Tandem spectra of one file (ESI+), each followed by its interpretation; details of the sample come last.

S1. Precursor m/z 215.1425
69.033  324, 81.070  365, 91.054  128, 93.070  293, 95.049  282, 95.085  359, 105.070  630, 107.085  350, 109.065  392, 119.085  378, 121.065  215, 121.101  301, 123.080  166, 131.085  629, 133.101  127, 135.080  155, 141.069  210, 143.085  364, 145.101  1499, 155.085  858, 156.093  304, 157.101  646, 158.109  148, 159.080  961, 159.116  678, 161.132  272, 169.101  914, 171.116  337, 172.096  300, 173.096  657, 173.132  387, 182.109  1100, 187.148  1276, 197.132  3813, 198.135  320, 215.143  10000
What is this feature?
The ion is C15H19O+. Class: Prenol lipids. Retention 4.6 min.
Peak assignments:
- m/z 215.143 precursor
- m/z 197.132 C15H17+
- m/z 187.148 C14H19+
- m/z 182.109 C14H14+•
- m/z 173.132 C13H17+
- m/z 173.096 C12H13O+
- m/z 171.116 C13H15+
- m/z 169.101 C13H13+
- m/z 161.132 C12H17+
- m/z 159.116 C12H15+
- m/z 159.080 C11H11O+
- m/z 157.101 C12H13+
- m/z 155.085 C12H11+
- m/z 145.101 C11H13+
- m/z 143.085 C11H11+
- m/z 141.069 C11H9+
- m/z 135.080 C9H11O+
- m/z 131.085 C10H11+
- m/z 123.080 C8H11O+
- m/z 121.065 C8H9O+
- m/z 119.085 C9H11+
- m/z 109.065 C7H9O+
- m/z 107.085 C8H11+
- m/z 105.070 C8H9+
- m/z 95.085 C7H11+
- m/z 95.049 C6H7O+
- m/z 93.070 C7H9+
- m/z 81.070 C6H9+
- m/z 69.033 C4H5O+

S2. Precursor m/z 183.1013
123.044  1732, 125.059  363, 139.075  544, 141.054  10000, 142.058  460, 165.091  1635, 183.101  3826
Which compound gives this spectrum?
Ion C10H15O3+, likely [M+H]+ of C10H14O3; structure open. Retention 4.7 min.
Possible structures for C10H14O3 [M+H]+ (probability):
- CC1CCC2=C(CC(O)CC2=O)O1 (in silico), p=6%
- CC1CCC2=C(O1)C(O)CCC2=O (in silico), p=6%
- CC(C)C1CC2=C(OCCO2)C1=O, p=3%
- Phomopone A, CC1CCC2=C(CCC(O)C2=O)O1, p=3%
- CC1CC(O)C2=C(CCCC2=O)O1 (in silico), p=3%
- other, p=79%
Peak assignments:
- m/z 183.101 precursor
- m/z 165.091 C10H13O2+
- m/z 141.054 C7H9O3+
- m/z 139.075 C8H11O2+
- m/z 123.044 C7H7O2+

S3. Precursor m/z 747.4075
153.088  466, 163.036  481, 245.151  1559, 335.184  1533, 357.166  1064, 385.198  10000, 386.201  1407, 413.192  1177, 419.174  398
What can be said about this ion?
The ion is C42H60NaO10+. Retention 4.8 min.
Peak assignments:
- m/z 413.192 C22H30NaO6+
- m/z 385.198 C21H30NaO5+
- m/z 357.166 C19H26NaO5+
- m/z 335.184 C19H27O5+
- m/z 245.151 C14H22NaO2+
- m/z 163.036 C7H8NaO3+
- m/z 153.088 C7H14NaO2+

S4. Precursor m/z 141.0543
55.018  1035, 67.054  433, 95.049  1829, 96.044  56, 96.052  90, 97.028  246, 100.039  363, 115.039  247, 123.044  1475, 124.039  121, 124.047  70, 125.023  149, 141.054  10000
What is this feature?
The ion is C7H9O3+. Retention 4.7 min.
Peak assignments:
- m/z 141.054 precursor
- m/z 125.023 C6H5O3+
- m/z 123.044 C7H7O2+
- m/z 115.039 C5H7O3+
- m/z 97.028 C5H5O2+
- m/z 95.049 C6H7O+
- m/z 67.054 C5H7+
- m/z 55.018 C3H3O+

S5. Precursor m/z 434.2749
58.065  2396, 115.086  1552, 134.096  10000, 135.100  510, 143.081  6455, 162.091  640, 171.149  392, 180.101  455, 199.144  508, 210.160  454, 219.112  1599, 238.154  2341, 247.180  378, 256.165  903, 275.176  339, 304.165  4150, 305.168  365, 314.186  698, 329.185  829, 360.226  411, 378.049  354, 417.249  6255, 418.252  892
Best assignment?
Ion C22H36N5O4+, likely [M+NH4]+ of C22H32N4O4; structure open. Class: Carboxylic acids and derivatives. Retention 4.6 min.
Peak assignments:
- m/z 417.249 C22H33N4O4+
- m/z 329.185 C19H25N2O3+
- m/z 314.186 C18H24N3O2+
- m/z 304.165 C16H22N3O3+
- m/z 256.165 C12H22N3O3+
- m/z 238.154 C12H20N3O2+
- m/z 219.112 C12H15N2O2+
- m/z 210.160 C11H20N3O+
- m/z 199.144 C10H19N2O2+
- m/z 180.101 C10H14NO2+
- m/z 162.091 C10H12NO+
- m/z 143.081 C6H11N2O2+
- m/z 134.096 C9H12N+
- m/z 115.086 C5H11N2O+
- m/z 58.065 C3H8N+

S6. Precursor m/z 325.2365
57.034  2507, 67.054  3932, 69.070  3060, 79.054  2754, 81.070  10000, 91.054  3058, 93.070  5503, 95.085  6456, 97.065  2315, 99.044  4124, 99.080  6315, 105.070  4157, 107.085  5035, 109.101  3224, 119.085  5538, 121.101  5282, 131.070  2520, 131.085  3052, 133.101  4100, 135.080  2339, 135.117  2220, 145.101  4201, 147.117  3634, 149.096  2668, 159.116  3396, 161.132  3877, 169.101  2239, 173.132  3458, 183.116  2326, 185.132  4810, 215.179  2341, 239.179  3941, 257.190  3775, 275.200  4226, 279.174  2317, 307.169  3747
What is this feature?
Ion C19H33O4+, likely [M+H]+ of C19H32O4; structure open. Retention 4.7 min.
Peak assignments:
- m/z 275.200 C18H27O2+
- m/z 257.190 C18H25O+
- m/z 239.179 C18H23+
- m/z 215.179 C16H23+
- m/z 173.132 C13H17+
- m/z 169.101 C13H13+
- m/z 161.132 C12H17+
- m/z 159.116 C12H15+
- m/z 149.096 C10H13O+
- m/z 147.117 C11H15+
- m/z 145.101 C11H13+
- m/z 135.117 C10H15+
- m/z 135.080 C9H11O+
- m/z 133.101 C10H13+
- m/z 131.085 C10H11+
- m/z 131.070 C6H11O3+
- m/z 119.085 C9H11+
- m/z 109.101 C8H13+
- m/z 107.085 C8H11+
- m/z 105.070 C8H9+
- m/z 99.080 C6H11O+
- m/z 99.044 C5H7O2+
- m/z 97.065 C6H9O+
- m/z 95.085 C7H11+
- m/z 93.070 C7H9+
- m/z 91.054 C7H7+
- m/z 81.070 C6H9+
- m/z 79.054 C6H7+
- m/z 69.070 C5H9+
- m/z 67.054 C5H7+
- m/z 57.034 C3H5O+

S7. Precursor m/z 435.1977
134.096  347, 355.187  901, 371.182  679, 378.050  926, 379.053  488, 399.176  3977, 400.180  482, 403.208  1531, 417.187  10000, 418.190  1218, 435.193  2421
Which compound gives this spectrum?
Ion C21H32NaO8+, likely [M+Na]+ of C21H32O8; structure open. Retention 4.8 min.
Peak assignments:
- m/z 417.187 C21H30NaO7+
- m/z 371.182 C20H28NaO5+
- m/z 355.187 C20H28NaO4+

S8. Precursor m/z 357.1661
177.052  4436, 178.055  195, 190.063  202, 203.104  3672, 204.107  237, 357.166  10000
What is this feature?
Ion C19H26NaO5+, likely [M+Na]+ of C19H26O5; structure open. Retention 4.8 min.
Peak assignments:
- m/z 357.166 precursor
- m/z 203.104 C11H16NaO2+
- m/z 177.052 C8H10NaO3+

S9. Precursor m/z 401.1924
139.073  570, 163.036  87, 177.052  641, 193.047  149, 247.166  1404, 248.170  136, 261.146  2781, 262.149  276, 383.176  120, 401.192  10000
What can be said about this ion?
Ion C21H30NaO6+, likely [M+Na]+ of C21H30O6; structure open. Retention 4.7 min.
Peak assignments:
- m/z 401.192 precursor
- m/z 261.146 C14H22NaO3+
- m/z 247.166 C14H24NaO2+
- m/z 193.047 C8H10NaO4+
- m/z 177.052 C8H10NaO3+
- m/z 139.073 C6H12NaO2+

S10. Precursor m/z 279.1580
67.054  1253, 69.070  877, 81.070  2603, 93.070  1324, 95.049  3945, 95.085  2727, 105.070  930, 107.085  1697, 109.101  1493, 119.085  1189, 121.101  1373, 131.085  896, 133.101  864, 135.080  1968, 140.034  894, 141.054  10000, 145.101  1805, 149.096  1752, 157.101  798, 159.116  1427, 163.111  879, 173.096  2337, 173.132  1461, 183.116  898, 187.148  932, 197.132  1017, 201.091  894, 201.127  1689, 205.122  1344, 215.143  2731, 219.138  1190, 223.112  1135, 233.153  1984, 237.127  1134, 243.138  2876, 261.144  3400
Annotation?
Ion C16H23O4+, likely [M+H]+ of C16H22O4; structure open. Retention 4.7 min.
Peak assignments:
- m/z 243.138 C16H19O2+
- m/z 233.153 C15H21O2+
- m/z 219.138 C14H19O2+
- m/z 215.143 C15H19O+
- m/z 205.122 C13H17O2+
- m/z 201.127 C14H17O+
- m/z 201.091 C13H13O2+
- m/z 197.132 C15H17+
- m/z 187.148 C14H19+
- m/z 183.116 C14H15+
- m/z 173.132 C13H17+
- m/z 173.096 C12H13O+
- m/z 163.111 C11H15O+
- m/z 159.116 C12H15+
- m/z 157.101 C12H13+
- m/z 149.096 C10H13O+
- m/z 145.101 C11H13+
- m/z 141.054 C7H9O3+
- m/z 135.080 C9H11O+
- m/z 133.101 C10H13+
- m/z 131.085 C10H11+
- m/z 119.085 C9H11+
- m/z 109.101 C8H13+
- m/z 107.085 C8H11+
- m/z 105.070 C8H9+
- m/z 95.085 C7H11+
- m/z 95.049 C6H7O+
- m/z 93.070 C7H9+
- m/z 81.070 C6H9+
- m/z 69.070 C5H9+
- m/z 67.054 C5H7+

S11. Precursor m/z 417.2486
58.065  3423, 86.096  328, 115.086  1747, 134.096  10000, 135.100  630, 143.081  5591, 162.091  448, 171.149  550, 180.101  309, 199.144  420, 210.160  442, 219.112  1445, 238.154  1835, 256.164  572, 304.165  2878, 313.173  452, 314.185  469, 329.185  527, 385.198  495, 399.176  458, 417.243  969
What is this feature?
Ion C22H33N4O4+, likely [M+H]+ of C22H32N4O4; structure open. Class: Carboxylic acids and derivatives. Retention 4.8 min.
Possible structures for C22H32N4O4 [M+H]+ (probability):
- CC(C)CC1N=C(O)C(C)N(C)C(=O)CN=C(O)C(Cc2ccccc2)N(C)C1=O, p=14%
- CC(C)CC1NC(=O)C(Cc2ccccc2)N(C)C(=O)CNC(=O)C(C)N(C)C1=O (in silico), p=3%
- other, p=83%
Peak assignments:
- m/z 329.185 C19H25N2O3+
- m/z 314.185 C18H24N3O2+
- m/z 304.165 C16H22N3O3+
- m/z 238.154 C12H20N3O2+
- m/z 219.112 C12H15N2O2+
- m/z 210.160 C11H20N3O+
- m/z 199.144 C10H19N2O2+
- m/z 171.149 C9H19N2O+
- m/z 162.091 C10H12NO+
- m/z 143.081 C6H11N2O2+
- m/z 134.096 C9H12N+
- m/z 115.086 C5H11N2O+
- m/z 58.065 C3H8N+

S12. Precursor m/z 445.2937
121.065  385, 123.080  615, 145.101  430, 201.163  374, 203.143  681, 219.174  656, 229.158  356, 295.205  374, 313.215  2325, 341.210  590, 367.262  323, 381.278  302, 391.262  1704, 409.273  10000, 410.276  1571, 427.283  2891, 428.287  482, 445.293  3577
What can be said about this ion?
The ion is C27H41O5+. Retention 4.6 min.
Peak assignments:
- m/z 445.293 precursor
- m/z 427.283 C27H39O4+
- m/z 409.273 C27H37O3+
- m/z 391.262 C27H35O2+
- m/z 341.210 C22H29O3+
- m/z 313.215 C21H29O2+
- m/z 219.174 C15H23O+
- m/z 203.143 C14H19O+
- m/z 145.101 C11H13+
- m/z 123.080 C8H11O+

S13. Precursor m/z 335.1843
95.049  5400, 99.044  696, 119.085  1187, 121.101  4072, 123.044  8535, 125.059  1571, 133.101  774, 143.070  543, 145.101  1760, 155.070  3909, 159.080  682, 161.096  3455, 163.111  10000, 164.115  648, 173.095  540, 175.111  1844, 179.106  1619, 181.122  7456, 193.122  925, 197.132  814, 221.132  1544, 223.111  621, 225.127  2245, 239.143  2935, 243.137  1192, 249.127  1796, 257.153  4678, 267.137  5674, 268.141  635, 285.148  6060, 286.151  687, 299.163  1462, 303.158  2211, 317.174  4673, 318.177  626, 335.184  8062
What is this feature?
The ion is C19H27O5+. Retention 4.7 min.
Peak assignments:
- m/z 335.184 precursor
- m/z 317.174 C19H25O4+
- m/z 303.158 C18H23O4+
- m/z 299.163 C19H23O3+
- m/z 285.148 C18H21O3+
- m/z 267.137 C18H19O2+
- m/z 257.153 C17H21O2+
- m/z 249.127 C18H17O+
- m/z 243.137 C16H19O2+
- m/z 239.143 C17H19O+
- m/z 225.127 C16H17O+
- m/z 223.111 C16H15O+
- m/z 221.132 C17H17+
- m/z 197.132 C15H17+
- m/z 193.122 C12H17O2+
- m/z 181.122 C11H17O2+
- m/z 179.106 C11H15O2+
- m/z 175.111 C12H15O+
- m/z 173.095 C12H13O+
- m/z 163.111 C11H15O+
- m/z 161.096 C11H13O+
- m/z 159.080 C11H11O+
- m/z 155.070 C8H11O3+
- m/z 145.101 C11H13+
- m/z 143.070 C7H11O3+
- m/z 133.101 C10H13+
- m/z 125.059 C7H9O2+
- m/z 123.044 C7H7O2+
- m/z 119.085 C9H11+
- m/z 99.044 C5H7O2+
- m/z 95.049 C6H7O+

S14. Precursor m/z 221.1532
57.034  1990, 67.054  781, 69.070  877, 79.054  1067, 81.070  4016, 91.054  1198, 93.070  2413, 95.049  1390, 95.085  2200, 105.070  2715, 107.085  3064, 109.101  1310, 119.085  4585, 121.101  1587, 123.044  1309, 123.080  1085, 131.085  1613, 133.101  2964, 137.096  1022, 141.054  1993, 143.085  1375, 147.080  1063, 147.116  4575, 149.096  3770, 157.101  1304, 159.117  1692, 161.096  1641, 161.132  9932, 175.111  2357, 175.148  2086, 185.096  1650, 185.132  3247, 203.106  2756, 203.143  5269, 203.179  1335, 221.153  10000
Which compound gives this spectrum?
The ion is C14H21O2+. Retention 4.7 min.
Peak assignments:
- m/z 221.153 precursor
- m/z 203.143 C14H19O+
- m/z 185.132 C14H17+
- m/z 175.148 C13H19+
- m/z 175.111 C12H15O+
- m/z 161.132 C12H17+
- m/z 161.096 C11H13O+
- m/z 159.117 C12H15+
- m/z 157.101 C12H13+
- m/z 149.096 C10H13O+
- m/z 147.116 C11H15+
- m/z 147.080 C10H11O+
- m/z 143.085 C11H11+
- m/z 137.096 C9H13O+
- m/z 133.101 C10H13+
- m/z 131.085 C10H11+
- m/z 123.080 C8H11O+
- m/z 123.044 C7H7O2+
- m/z 119.085 C9H11+
- m/z 109.101 C8H13+
- m/z 107.085 C8H11+
- m/z 105.070 C8H9+
- m/z 95.085 C7H11+
- m/z 95.049 C6H7O+
- m/z 93.070 C7H9+
- m/z 91.054 C7H7+
- m/z 81.070 C6H9+
- m/z 79.054 C6H7+
- m/z 69.070 C5H9+
- m/z 67.054 C5H7+
- m/z 57.034 C3H5O+

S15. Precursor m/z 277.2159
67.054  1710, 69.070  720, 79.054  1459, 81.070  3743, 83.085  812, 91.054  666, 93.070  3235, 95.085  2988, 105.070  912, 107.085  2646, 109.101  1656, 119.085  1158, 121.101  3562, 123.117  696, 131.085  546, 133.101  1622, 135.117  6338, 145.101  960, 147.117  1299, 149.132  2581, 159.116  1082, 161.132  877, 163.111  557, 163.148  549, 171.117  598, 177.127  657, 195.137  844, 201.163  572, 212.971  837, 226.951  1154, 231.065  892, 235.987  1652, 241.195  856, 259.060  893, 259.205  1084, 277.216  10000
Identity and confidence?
The ion is C18H29O2+. Retention 4.8 min.
Peak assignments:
- m/z 277.216 precursor
- m/z 259.205 C18H27O+
- m/z 241.195 C18H25+
- m/z 201.163 C15H21+
- m/z 195.137 C12H19O2+
- m/z 177.127 C12H17O+
- m/z 163.148 C12H19+
- m/z 163.111 C11H15O+
- m/z 161.132 C12H17+
- m/z 159.116 C12H15+
- m/z 149.132 C11H17+
- m/z 147.117 C11H15+
- m/z 145.101 C11H13+
- m/z 135.117 C10H15+
- m/z 133.101 C10H13+
- m/z 131.085 C10H11+
- m/z 123.117 C9H15+
- m/z 119.085 C9H11+
- m/z 109.101 C8H13+
- m/z 107.085 C8H11+
- m/z 105.070 C8H9+
- m/z 95.085 C7H11+
- m/z 93.070 C7H9+
- m/z 91.054 C7H7+
- m/z 83.085 C6H11+
- m/z 81.070 C6H9+
- m/z 79.054 C6H7+
- m/z 69.070 C5H9+
- m/z 67.054 C5H7+

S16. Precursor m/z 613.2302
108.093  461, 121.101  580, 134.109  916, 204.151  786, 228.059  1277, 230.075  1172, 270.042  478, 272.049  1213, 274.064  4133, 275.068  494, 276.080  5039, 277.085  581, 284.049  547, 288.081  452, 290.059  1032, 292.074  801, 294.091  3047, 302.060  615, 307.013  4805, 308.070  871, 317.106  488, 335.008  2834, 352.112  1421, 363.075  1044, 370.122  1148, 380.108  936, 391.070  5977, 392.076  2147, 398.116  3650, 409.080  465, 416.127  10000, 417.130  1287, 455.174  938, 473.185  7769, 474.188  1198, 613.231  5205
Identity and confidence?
Not annotated. Retention 4.8 min.

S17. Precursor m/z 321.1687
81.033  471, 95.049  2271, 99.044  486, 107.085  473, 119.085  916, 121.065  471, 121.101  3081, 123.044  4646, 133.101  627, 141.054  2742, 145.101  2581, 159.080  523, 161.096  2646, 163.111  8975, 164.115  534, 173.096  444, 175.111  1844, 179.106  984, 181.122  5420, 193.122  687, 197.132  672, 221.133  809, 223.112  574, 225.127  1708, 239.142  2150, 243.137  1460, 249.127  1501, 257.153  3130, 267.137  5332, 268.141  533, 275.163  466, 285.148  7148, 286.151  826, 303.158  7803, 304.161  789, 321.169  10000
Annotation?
The ion is C18H25O5+. Retention 4.7 min.
Peak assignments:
- m/z 321.169 precursor
- m/z 303.158 C18H23O4+
- m/z 285.148 C18H21O3+
- m/z 275.163 C17H23O3+
- m/z 267.137 C18H19O2+
- m/z 257.153 C17H21O2+
- m/z 249.127 C18H17O+
- m/z 243.137 C16H19O2+
- m/z 239.142 C17H19O+
- m/z 225.127 C16H17O+
- m/z 223.112 C16H15O+
- m/z 221.133 C17H17+
- m/z 197.132 C15H17+
- m/z 193.122 C12H17O2+
- m/z 181.122 C11H17O2+
- m/z 179.106 C11H15O2+
- m/z 175.111 C12H15O+
- m/z 173.096 C12H13O+
- m/z 163.111 C11H15O+
- m/z 161.096 C11H13O+
- m/z 159.080 C11H11O+
- m/z 145.101 C11H13+
- m/z 141.054 C7H9O3+
- m/z 133.101 C10H13+
- m/z 123.044 C7H7O2+
- m/z 121.065 C8H9O+
- m/z 119.085 C9H11+
- m/z 107.085 C8H11+
- m/z 99.044 C5H7O2+
- m/z 95.049 C6H7O+
- m/z 81.033 C5H5O+

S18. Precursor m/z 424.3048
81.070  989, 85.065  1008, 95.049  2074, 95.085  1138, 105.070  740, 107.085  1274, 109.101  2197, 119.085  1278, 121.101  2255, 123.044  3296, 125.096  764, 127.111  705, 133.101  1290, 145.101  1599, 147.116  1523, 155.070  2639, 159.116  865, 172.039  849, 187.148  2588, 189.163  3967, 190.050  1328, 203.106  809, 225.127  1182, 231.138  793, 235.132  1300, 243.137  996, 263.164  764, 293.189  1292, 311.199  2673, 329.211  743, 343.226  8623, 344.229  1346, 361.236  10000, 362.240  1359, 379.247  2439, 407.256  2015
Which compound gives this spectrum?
Ion C24H42NO5+, likely [M+NH4]+ of C24H38O5; structure open. Class: Prenol lipids. Retention 4.8 min.
Peak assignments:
- m/z 379.247 C22H35O5+
- m/z 361.236 C22H33O4+
- m/z 343.226 C22H31O3+
- m/z 329.211 C21H29O3+
- m/z 311.199 C21H27O2+
- m/z 293.189 C21H25O+
- m/z 263.164 C16H23O3+
- m/z 235.132 C14H19O3+
- m/z 231.138 C15H19O2+
- m/z 225.127 C16H17O+
- m/z 203.106 C13H15O2+
- m/z 190.050 C10H8NO3+
- m/z 189.163 C14H21+
- m/z 187.148 C14H19+
- m/z 172.039 C10H6NO2+
- m/z 159.116 C12H15+
- m/z 155.070 C8H11O3+
- m/z 147.116 C11H15+
- m/z 145.101 C11H13+
- m/z 133.101 C10H13+
- m/z 127.111 C8H15O+
- m/z 125.096 C8H13O+
- m/z 123.044 C7H7O2+
- m/z 119.085 C9H11+
- m/z 109.101 C8H13+
- m/z 107.085 C8H11+
- m/z 105.070 C8H9+
- m/z 95.085 C7H11+
- m/z 95.049 C6H7O+
- m/z 85.065 C5H9O+
- m/z 81.070 C6H9+

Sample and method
Organism or sample type: Alternaria
Acquired on: Q Exactive
Study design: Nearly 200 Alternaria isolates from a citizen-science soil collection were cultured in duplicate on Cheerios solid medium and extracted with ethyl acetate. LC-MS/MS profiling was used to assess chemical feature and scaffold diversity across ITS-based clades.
Extract: ethyl acetate
Method: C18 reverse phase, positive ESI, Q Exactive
Time: 3 weeks
Material: fungal culture extract
Dataset: Chemical and Genetic Fungal Diversity
Tags: LCMS, ALTERNARIA
